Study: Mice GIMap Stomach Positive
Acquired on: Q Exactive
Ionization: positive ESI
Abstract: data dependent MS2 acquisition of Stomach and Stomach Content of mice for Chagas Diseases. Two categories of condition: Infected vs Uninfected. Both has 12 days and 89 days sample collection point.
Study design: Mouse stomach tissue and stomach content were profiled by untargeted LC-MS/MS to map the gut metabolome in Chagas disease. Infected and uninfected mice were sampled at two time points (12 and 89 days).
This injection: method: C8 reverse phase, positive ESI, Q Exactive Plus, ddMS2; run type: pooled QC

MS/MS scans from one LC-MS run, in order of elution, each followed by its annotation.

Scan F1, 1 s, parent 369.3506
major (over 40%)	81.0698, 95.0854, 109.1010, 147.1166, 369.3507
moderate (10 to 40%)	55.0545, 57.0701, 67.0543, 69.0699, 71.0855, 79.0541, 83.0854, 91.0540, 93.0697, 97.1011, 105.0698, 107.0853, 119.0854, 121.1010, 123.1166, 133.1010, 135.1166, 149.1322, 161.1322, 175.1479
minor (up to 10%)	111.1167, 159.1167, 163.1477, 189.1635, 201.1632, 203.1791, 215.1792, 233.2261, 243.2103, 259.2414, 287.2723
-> Composition C27H45+; not identified further. Likely class: Steroids and steroid derivatives.
Peak formulas, by exact mass: m/z 55.0545 C4H7+; m/z 57.0701 C4H9+; m/z 67.0543 C5H7+; m/z 69.0699 C5H9+; m/z 71.0855 C5H11+; m/z 79.0541 C6H7+; m/z 81.0698 C6H9+; m/z 83.0854 C6H11+; m/z 91.0540 C7H7+; m/z 93.0697 C7H9+; m/z 95.0854 C7H11+; m/z 97.1011 C7H13+; m/z 105.0698 C8H9+; m/z 107.0853 C8H11+; m/z 109.1010 C8H13+; m/z 111.1167 C8H15+; m/z 119.0854 C9H11+; m/z 121.1010 C9H13+; m/z 123.1166 C9H15+; m/z 133.1010 C10H13+; m/z 135.1166 C10H15+; m/z 147.1166 C11H15+; m/z 149.1322 C11H17+; m/z 159.1167 C12H15+; m/z 161.1322 C12H17+; m/z 163.1477 C12H19+; m/z 175.1479 C13H19+; m/z 189.1635 C14H21+; m/z 201.1632 C15H21+; m/z 203.1791 C15H23+; m/z 215.1792 C16H23+; m/z 233.2261 C17H29+; m/z 243.2103 C18H27+; m/z 259.2414 C19H31+; m/z 287.2723 C21H35+; m/z 369.3507 precursor

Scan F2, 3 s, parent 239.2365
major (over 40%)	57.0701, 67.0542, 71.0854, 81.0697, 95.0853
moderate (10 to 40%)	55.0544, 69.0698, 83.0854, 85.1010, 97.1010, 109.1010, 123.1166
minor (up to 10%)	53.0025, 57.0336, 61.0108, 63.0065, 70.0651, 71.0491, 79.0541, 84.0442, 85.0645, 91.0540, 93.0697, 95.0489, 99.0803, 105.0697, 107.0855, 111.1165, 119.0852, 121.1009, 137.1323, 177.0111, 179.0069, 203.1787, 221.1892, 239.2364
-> Composition C16H31O+; not identified further. Likely class: Fatty Acyls.
Peak formulas, by exact mass: m/z 55.0544 C4H7+; m/z 57.0336 C3H5O+; m/z 57.0701 C4H9+; m/z 67.0542 C5H7+; m/z 69.0698 C5H9+; m/z 71.0491 C4H7O+; m/z 71.0854 C5H11+; m/z 79.0541 C6H7+; m/z 81.0697 C6H9+; m/z 83.0854 C6H11+; m/z 85.0645 C5H9O+; m/z 85.1010 C6H13+; m/z 93.0697 C7H9+; m/z 95.0853 C7H11+; m/z 97.1010 C7H13+; m/z 109.1010 C8H13+; m/z 123.1166 C9H15+; m/z 239.2364 precursor

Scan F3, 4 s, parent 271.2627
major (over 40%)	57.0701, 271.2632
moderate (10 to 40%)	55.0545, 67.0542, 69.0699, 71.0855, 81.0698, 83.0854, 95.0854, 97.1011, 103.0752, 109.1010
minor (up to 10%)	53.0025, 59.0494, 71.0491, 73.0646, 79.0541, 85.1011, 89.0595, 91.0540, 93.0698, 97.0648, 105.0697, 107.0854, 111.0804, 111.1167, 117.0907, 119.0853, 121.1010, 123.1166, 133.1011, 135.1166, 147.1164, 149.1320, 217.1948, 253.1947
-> C17H35O2+; most likely C17H34O2 as [M+H]+. No structure assigned. Likely class: Fatty Acyls.
Peak formulas, by exact mass: m/z 55.0545 C4H7+; m/z 57.0701 C4H9+; m/z 59.0494 C3H7O+; m/z 67.0542 C5H7+; m/z 69.0699 C5H9+; m/z 71.0491 C4H7O+; m/z 71.0855 C5H11+; m/z 73.0646 C4H9O+; m/z 79.0541 C6H7+; m/z 81.0698 C6H9+; m/z 83.0854 C6H11+; m/z 85.1011 C6H13+; m/z 93.0698 C7H9+; m/z 95.0854 C7H11+; m/z 97.0648 C6H9O+; m/z 97.1011 C7H13+; m/z 103.0752 C5H11O2+; m/z 107.0854 C8H11+; m/z 109.1010 C8H13+; m/z 111.0804 C7H11O+; m/z 111.1167 C8H15+; m/z 117.0907 C6H13O2+; m/z 121.1010 C9H13+; m/z 123.1166 C9H15+; m/z 135.1166 C10H15+; m/z 149.1320 C11H17+; m/z 271.2632 precursor

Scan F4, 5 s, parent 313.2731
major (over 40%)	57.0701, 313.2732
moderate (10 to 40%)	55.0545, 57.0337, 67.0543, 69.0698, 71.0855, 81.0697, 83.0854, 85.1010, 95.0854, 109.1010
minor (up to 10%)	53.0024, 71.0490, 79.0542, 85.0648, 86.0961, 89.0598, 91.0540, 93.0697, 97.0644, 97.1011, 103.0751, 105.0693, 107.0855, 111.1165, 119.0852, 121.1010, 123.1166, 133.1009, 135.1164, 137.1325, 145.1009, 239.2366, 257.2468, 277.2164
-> Composition C19H37O3+; not identified further. Likely class: Glycerolipids.
Peak formulas, by exact mass: m/z 53.0024 C3HO+; m/z 55.0545 C4H7+; m/z 57.0337 C3H5O+; m/z 57.0701 C4H9+; m/z 67.0543 C5H7+; m/z 69.0698 C5H9+; m/z 71.0490 C4H7O+; m/z 71.0855 C5H11+; m/z 79.0542 C6H7+; m/z 81.0697 C6H9+; m/z 83.0854 C6H11+; m/z 85.0648 C5H9O+; m/z 85.1010 C6H13+; m/z 91.0540 C7H7+; m/z 93.0697 C7H9+; m/z 95.0854 C7H11+; m/z 97.1011 C7H13+; m/z 105.0693 C8H9+; m/z 107.0855 C8H11+; m/z 109.1010 C8H13+; m/z 111.1165 C8H15+; m/z 119.0852 C9H11+; m/z 121.1010 C9H13+; m/z 123.1166 C9H15+; m/z 133.1009 C10H13+; m/z 135.1164 C10H15+; m/z 137.1325 C10H17+; m/z 145.1009 C11H13+; m/z 239.2366 C16H31O+; m/z 257.2468 C16H33O2+; m/z 313.2732 precursor

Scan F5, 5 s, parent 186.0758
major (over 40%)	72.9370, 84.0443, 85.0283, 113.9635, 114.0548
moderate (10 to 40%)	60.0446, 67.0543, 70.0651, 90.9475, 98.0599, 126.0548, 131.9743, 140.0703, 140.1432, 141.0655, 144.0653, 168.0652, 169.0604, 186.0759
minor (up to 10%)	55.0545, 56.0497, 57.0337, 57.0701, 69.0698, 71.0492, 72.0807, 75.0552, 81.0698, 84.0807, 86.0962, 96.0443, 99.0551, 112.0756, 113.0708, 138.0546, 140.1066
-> Composition C8H12NO4+; not identified further.
Peak formulas, by exact mass: m/z 55.0545 C4H7+; m/z 56.0497 C3H6N+; m/z 57.0337 C3H5O+; m/z 57.0701 C4H9+; m/z 60.0446 C2H6NO+; m/z 67.0543 C5H7+; m/z 69.0698 C5H9+; m/z 70.0651 C4H8N+; m/z 71.0492 C4H7O+; m/z 72.0807 C4H10N+; m/z 81.0698 C6H9+; m/z 84.0443 C4H6NO+; m/z 84.0807 C5H10N+; m/z 85.0283 C4H5O2+; m/z 86.0962 C5H12N+; m/z 96.0443 C5H6NO+; m/z 98.0599 C5H8NO+; m/z 112.0756 C6H10NO+; m/z 114.0548 C5H8NO2+; m/z 126.0548 C6H8NO2+; m/z 138.0546 C7H8NO2+; m/z 140.0703 C7H10NO2+; m/z 144.0653 C6H10NO3+; m/z 168.0652 C8H10NO3+; m/z 186.0759 precursor

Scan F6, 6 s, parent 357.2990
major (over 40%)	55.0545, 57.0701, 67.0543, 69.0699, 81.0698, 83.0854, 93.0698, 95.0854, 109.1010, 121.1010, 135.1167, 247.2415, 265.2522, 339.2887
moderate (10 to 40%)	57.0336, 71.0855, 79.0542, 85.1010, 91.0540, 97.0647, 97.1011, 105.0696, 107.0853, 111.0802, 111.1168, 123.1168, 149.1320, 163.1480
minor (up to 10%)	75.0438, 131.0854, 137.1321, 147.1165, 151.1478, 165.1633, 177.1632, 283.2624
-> [M+H]+ of MG 18:1, C21H40O4.
Peak formulas, by exact mass: m/z 55.0545 C4H7+; m/z 57.0336 C3H5O+; m/z 57.0701 C4H9+; m/z 67.0543 C5H7+; m/z 69.0699 C5H9+; m/z 71.0855 C5H11+; m/z 75.0438 C3H7O2+; m/z 79.0542 C6H7+; m/z 81.0698 C6H9+; m/z 83.0854 C6H11+; m/z 85.1010 C6H13+; m/z 91.0540 C7H7+; m/z 93.0698 C7H9+; m/z 95.0854 C7H11+; m/z 97.0647 C6H9O+; m/z 97.1011 C7H13+; m/z 105.0696 C8H9+; m/z 107.0853 C8H11+; m/z 109.1010 C8H13+; m/z 111.0802 C7H11O+; m/z 111.1168 C8H15+; m/z 121.1010 C9H13+; m/z 123.1168 C9H15+; m/z 131.0854 C10H11+; m/z 135.1167 C10H15+; m/z 137.1321 C10H17+; m/z 147.1165 C11H15+; m/z 149.1320 C11H17+; m/z 151.1478 C11H19+; m/z 163.1480 C12H19+; m/z 165.1633 C12H21+; m/z 177.1632 C13H21+; m/z 247.2415 C18H31+; m/z 265.2522 C18H33O+; m/z 283.2624 C18H35O2+; m/z 339.2887 C21H39O3+

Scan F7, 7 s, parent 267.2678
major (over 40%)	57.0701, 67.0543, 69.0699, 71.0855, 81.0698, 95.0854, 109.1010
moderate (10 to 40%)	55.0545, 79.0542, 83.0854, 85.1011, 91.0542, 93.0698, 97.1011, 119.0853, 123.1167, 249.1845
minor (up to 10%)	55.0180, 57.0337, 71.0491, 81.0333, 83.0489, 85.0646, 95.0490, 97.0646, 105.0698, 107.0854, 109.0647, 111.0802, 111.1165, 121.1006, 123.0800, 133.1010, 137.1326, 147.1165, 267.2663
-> Composition C18H35O+; not identified further.
Structure candidates for C18H34O [M+H]+, most likely first: octadec-1-yn-3-ol, C#CC(O)CCCCCCCCCCCCCCC 0.05; octadec-1-en-5-one, C=CCCC(=O)CCCCCCCCCCCCC 0.05; octadec-17-en-6-one, C=CCCCCCCCCCCC(=O)CCCCC 0.04; none of these 0.86
Peak formulas, by exact mass: m/z 55.0180 C3H3O+; m/z 55.0545 C4H7+; m/z 57.0337 C3H5O+; m/z 57.0701 C4H9+; m/z 67.0543 C5H7+; m/z 69.0699 C5H9+; m/z 71.0491 C4H7O+; m/z 71.0855 C5H11+; m/z 79.0542 C6H7+; m/z 81.0698 C6H9+; m/z 83.0489 C5H7O+; m/z 83.0854 C6H11+; m/z 85.0646 C5H9O+; m/z 85.1011 C6H13+; m/z 93.0698 C7H9+; m/z 95.0854 C7H11+; m/z 97.0646 C6H9O+; m/z 97.1011 C7H13+; m/z 107.0854 C8H11+; m/z 109.1010 C8H13+; m/z 111.0802 C7H11O+; m/z 111.1165 C8H15+; m/z 121.1006 C9H13+; m/z 123.1167 C9H15+; m/z 137.1326 C10H17+; m/z 267.2663 precursor

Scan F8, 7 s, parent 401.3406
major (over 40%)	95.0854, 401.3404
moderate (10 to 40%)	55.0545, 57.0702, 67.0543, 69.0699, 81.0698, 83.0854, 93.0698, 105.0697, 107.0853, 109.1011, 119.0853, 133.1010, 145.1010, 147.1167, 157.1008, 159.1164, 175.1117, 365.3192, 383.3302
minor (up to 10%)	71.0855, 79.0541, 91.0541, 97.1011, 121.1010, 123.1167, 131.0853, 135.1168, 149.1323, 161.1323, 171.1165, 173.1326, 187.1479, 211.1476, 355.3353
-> Composition C27H45O2+; not identified further. Likely class: Steroids and steroid derivatives.
Peak formulas, by exact mass: m/z 55.0545 C4H7+; m/z 57.0702 C4H9+; m/z 67.0543 C5H7+; m/z 69.0699 C5H9+; m/z 71.0855 C5H11+; m/z 79.0541 C6H7+; m/z 81.0698 C6H9+; m/z 83.0854 C6H11+; m/z 91.0541 C7H7+; m/z 93.0698 C7H9+; m/z 95.0854 C7H11+; m/z 97.1011 C7H13+; m/z 105.0697 C8H9+; m/z 107.0853 C8H11+; m/z 109.1011 C8H13+; m/z 119.0853 C9H11+; m/z 121.1010 C9H13+; m/z 123.1167 C9H15+; m/z 131.0853 C10H11+; m/z 133.1010 C10H13+; m/z 135.1168 C10H15+; m/z 145.1010 C11H13+; m/z 147.1167 C11H15+; m/z 149.1323 C11H17+; m/z 157.1008 C12H13+; m/z 159.1164 C12H15+; m/z 161.1323 C12H17+; m/z 171.1165 C13H15+; m/z 173.1326 C13H17+; m/z 175.1117 C12H15O+; m/z 187.1479 C14H19+; m/z 211.1476 C16H19+; m/z 355.3353 C26H43+; m/z 365.3192 C27H41+; m/z 383.3302 C27H43O+; m/z 401.3404 precursor

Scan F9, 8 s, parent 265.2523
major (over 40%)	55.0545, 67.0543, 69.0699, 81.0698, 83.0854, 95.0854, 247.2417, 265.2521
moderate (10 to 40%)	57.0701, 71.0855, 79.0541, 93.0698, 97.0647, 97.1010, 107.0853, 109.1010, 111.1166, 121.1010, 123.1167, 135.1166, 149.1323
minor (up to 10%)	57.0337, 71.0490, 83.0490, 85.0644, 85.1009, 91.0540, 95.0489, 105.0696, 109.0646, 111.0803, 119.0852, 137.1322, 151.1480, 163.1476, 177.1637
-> Composition C18H33O+; not identified further. Likely class: Fatty Acyls. May be an in-source fragment of F6.
Peak formulas, by exact mass: m/z 55.0545 C4H7+; m/z 57.0337 C3H5O+; m/z 57.0701 C4H9+; m/z 67.0543 C5H7+; m/z 69.0699 C5H9+; m/z 71.0490 C4H7O+; m/z 71.0855 C5H11+; m/z 79.0541 C6H7+; m/z 81.0698 C6H9+; m/z 83.0490 C5H7O+; m/z 83.0854 C6H11+; m/z 85.0644 C5H9O+; m/z 85.1009 C6H13+; m/z 91.0540 C7H7+; m/z 93.0698 C7H9+; m/z 95.0489 C6H7O+; m/z 95.0854 C7H11+; m/z 97.0647 C6H9O+; m/z 97.1010 C7H13+; m/z 105.0696 C8H9+; m/z 107.0853 C8H11+; m/z 109.0646 C7H9O+; m/z 109.1010 C8H13+; m/z 111.0803 C7H11O+; m/z 111.1166 C8H15+; m/z 119.0852 C9H11+; m/z 121.1010 C9H13+; m/z 123.1167 C9H15+; m/z 135.1166 C10H15+; m/z 137.1322 C10H17+; m/z 149.1323 C11H17+; m/z 151.1480 C11H19+; m/z 163.1476 C12H19+; m/z 177.1637 C13H21+; m/z 247.2417 C18H31+; m/z 265.2521 precursor

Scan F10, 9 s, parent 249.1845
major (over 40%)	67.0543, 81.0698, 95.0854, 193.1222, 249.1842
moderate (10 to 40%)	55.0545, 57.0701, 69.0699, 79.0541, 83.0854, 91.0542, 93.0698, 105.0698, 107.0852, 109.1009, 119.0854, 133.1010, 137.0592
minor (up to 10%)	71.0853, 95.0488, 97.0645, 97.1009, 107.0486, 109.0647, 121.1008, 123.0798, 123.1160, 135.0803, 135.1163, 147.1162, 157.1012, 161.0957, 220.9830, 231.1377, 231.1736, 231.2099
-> Composition C16H25O2+; not identified further.
Peak formulas, by exact mass: m/z 55.0545 C4H7+; m/z 57.0701 C4H9+; m/z 67.0543 C5H7+; m/z 69.0699 C5H9+; m/z 71.0853 C5H11+; m/z 79.0541 C6H7+; m/z 81.0698 C6H9+; m/z 83.0854 C6H11+; m/z 91.0542 C7H7+; m/z 93.0698 C7H9+; m/z 95.0488 C6H7O+; m/z 95.0854 C7H11+; m/z 97.0645 C6H9O+; m/z 97.1009 C7H13+; m/z 105.0698 C8H9+; m/z 107.0486 C7H7O+; m/z 107.0852 C8H11+; m/z 109.0647 C7H9O+; m/z 109.1009 C8H13+; m/z 119.0854 C9H11+; m/z 121.1008 C9H13+; m/z 123.0798 C8H11O+; m/z 123.1160 C9H15+; m/z 133.1010 C10H13+; m/z 135.0803 C9H11O+; m/z 135.1163 C10H15+; m/z 137.0592 C8H9O2+; m/z 147.1162 C11H15+; m/z 161.0957 C11H13O+; m/z 193.1222 C12H17O2+; m/z 231.1736 C16H23O+; m/z 249.1842 precursor

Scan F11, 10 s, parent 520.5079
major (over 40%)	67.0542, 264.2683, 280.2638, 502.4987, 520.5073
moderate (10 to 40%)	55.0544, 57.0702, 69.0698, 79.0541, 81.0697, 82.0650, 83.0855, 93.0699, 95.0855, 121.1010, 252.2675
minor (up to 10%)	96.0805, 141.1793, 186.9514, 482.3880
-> Fragments are those of a ceramide. Mass fits Cer 18:1;O2/16:0, C34H67NO3, as [M+H-H2O]+.
Peak formulas, by exact mass: m/z 55.0544 C4H7+; m/z 57.0702 C4H9+; m/z 67.0542 C5H7+; m/z 69.0698 C5H9+; m/z 79.0541 C6H7+; m/z 81.0697 C6H9+; m/z 82.0650 C5H8N+; m/z 83.0855 C6H11+; m/z 93.0699 C7H9+; m/z 95.0855 C7H11+; m/z 96.0805 C6H10N+; m/z 121.1010 C9H13+; m/z 252.2675 C17H34N+; m/z 264.2683 C18H34N+; m/z 280.2638 C18H34NO+; m/z 502.4987 C34H64NO+; m/z 520.5073 precursor

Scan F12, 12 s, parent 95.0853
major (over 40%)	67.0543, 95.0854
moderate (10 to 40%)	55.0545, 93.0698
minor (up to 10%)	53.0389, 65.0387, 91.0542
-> Composition C7H11+; not identified further. Possibly formed in the source.
Peak formulas, by exact mass: m/z 53.0389 C4H5+; m/z 55.0545 C4H7+; m/z 65.0387 C5H5+; m/z 67.0543 C5H7+; m/z 95.0854 precursor

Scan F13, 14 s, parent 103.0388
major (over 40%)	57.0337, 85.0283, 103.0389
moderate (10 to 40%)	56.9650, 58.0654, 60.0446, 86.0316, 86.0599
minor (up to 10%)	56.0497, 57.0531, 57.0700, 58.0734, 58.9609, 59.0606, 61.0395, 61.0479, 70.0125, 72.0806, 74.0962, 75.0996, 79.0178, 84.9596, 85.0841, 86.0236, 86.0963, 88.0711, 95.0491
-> Composition C4H7O3+; not identified further. Possibly formed in the source.
Peak formulas, by exact mass: m/z 57.0337 C3H5O+; m/z 85.0283 C4H5O2+; m/z 103.0389 precursor

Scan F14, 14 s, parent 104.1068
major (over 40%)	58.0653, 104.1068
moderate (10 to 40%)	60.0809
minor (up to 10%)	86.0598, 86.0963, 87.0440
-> Composition C5H14NO+; not identified further. Likely class: Organonitrogen compounds.
Peak formulas, by exact mass: m/z 58.0653 C3H8N+; m/z 60.0809 C3H10N+; m/z 104.1068 precursor

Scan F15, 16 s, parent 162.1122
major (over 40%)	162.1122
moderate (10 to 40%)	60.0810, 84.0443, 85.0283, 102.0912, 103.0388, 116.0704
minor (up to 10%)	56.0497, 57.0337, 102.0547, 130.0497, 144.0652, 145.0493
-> Composition C7H16NO3+; not identified further. Likely class: Organonitrogen compounds.
Peak formulas, by exact mass: m/z 56.0497 C3H6N+; m/z 57.0337 C3H5O+; m/z 60.0810 C3H10N+; m/z 84.0443 C4H6NO+; m/z 85.0283 C4H5O2+; m/z 102.0912 C5H12NO+; m/z 103.0388 C4H7O3+; m/z 116.0704 C5H10NO2+; m/z 162.1122 precursor

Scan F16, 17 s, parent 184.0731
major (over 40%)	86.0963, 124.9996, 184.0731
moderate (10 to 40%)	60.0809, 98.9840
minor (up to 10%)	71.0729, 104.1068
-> Composition C5H15NO4P+; not identified further.
Structure candidates for C5H14NO4P [M]+, most likely first: Phosphocholine, C[N+](C)(C)CCOP(=O)([O-])O 0.48; none of these 0.52
Peak formulas, by exact mass: m/z 60.0809 C3H10N+; m/z 86.0963 C5H12N+; m/z 98.9840 H4O4P+; m/z 104.1068 C5H14NO+; m/z 124.9996 C2H6O4P+; m/z 184.0731 precursor

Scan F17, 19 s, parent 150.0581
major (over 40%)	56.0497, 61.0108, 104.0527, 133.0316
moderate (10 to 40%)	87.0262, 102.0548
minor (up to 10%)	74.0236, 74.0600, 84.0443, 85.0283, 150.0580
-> Putatively Methionine (C5H11NO2S, [M+H]+): C(=O)(O)C(N)CCSC. Class: Carboxylic acids and derivatives.
Peak formulas, by exact mass: m/z 56.0497 C3H6N+; m/z 61.0108 C2H5S+; m/z 74.0236 C2H4NO2+; m/z 74.0600 C3H8NO+; m/z 84.0443 C4H6NO+; m/z 85.0283 C4H5O2+; m/z 87.0262 C4H7S+; m/z 102.0548 C4H8NO2+; m/z 104.0527 C4H10NS+; m/z 133.0316 C5H9O2S+; m/z 150.0580 precursor

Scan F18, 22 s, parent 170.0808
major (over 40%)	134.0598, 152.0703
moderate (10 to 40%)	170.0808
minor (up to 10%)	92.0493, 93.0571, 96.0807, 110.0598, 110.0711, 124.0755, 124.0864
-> C8H12NO3+; most likely C8H11NO3 as [M+H]+. No structure assigned.
Structure candidates for C8H11NO3 [M+H]+, most likely first: pyridoxine, Cc1ncc(CO)c(CO)c1O 0.19; 1-pyridin-3-ylpropane-1,2,3-triol, OCC(O)C(O)c1cccnc1 0.04; none of these 0.77
Peak formulas, by exact mass: m/z 92.0493 C6H6N+; m/z 124.0755 C7H10NO+; m/z 134.0598 C8H8NO+; m/z 152.0703 C8H10NO2+; m/z 170.0808 precursor
